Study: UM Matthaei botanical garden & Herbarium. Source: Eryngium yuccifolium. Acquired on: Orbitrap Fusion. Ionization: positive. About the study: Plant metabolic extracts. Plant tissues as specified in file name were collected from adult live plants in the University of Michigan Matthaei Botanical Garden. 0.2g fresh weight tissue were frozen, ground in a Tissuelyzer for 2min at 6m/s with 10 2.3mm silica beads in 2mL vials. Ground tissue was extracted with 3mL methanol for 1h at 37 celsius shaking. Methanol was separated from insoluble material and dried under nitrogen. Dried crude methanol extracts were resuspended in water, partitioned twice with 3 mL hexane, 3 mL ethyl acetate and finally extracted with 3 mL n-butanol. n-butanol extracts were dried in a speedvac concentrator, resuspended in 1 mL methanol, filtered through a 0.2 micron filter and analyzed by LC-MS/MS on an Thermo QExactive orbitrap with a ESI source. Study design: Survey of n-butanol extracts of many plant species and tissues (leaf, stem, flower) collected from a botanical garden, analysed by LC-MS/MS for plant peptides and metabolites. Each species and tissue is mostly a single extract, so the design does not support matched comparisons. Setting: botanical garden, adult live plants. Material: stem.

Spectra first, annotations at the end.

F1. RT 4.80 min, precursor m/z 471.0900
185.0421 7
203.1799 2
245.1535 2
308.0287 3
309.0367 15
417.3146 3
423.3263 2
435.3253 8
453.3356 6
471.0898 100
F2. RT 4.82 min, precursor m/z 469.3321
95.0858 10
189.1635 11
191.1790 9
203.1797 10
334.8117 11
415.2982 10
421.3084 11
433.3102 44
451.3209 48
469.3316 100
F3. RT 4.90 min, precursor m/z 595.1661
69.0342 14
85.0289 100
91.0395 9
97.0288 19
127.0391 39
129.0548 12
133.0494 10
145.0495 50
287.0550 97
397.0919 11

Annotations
F1 (471.0900): Kaempferol-3-O-glucoside, O=c1c(OC2OC(CO)C(O)C(O)C2O)c(-c2ccc(O)cc2)oc2cc(O)cc(O)c12 or a close isomer (C21H20O11, [M+Na]+). Confidence 0.91.
Assigned peaks: 185.0421: C6H10NaO5+; 308.0287: C15H9NaO6+•; 309.0367: C15H10NaO6+; 471.0898: C21H20NaO11+ precursor
Candidates for C21H20O11 [M+Na]+, with the chance of each: Kaempferol-3-O-glucoside, O=c1c(OC2OC(CO)C(O)C(O)C2O)c(-c2ccc(O)cc2)oc2cc(O)cc(O)c12: 0.21; other: 0.79
F2 (469.3321): Ion formula C30H45O4+; adduct and structure open.
Assigned peaks: 95.0858: C7H11+; 189.1635: C14H21+; 191.1790: C14H23+; 203.1797: C15H23+; 415.2982: C30H39O+ loss of 3 H2O; 421.3084: C29H41O2+ loss of CH4O2; 433.3102: C30H41O2+ loss of 2 H2O; 451.3209: C30H43O3+ loss of H2O; 469.3316: C30H45O4+ precursor
F3 (595.1661): C27H30O15, [M+H]+: Kaempferol-3-O-glucosyl(1-2)rhamnoside or an isomer (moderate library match). CC1OC(Oc2c(-c3ccc(O)cc3)oc3cc(O)cc(O)c3c2=O)C(OC2OC(CO)C(O)C(O)C2O)C(O)C1O Could also be Kaempferol-7-O-neohesperidoside (CC1OC(OC2C(Oc3c(-c4ccc(O)cc4)oc4cc(O)cc(O)c4c3=O)OC(CO)C(O)C2O)C(O)C(O)C1O).
Assigned peaks: 69.0342: C4H5O+; 85.0289: C4H5O2+; 97.0288: C5H5O2+; 127.0391: C6H7O3+; 129.0548: C6H9O3+; 145.0495: C6H9O4+; 287.0550: C15H11O6+; 397.0919: C21H17O8+
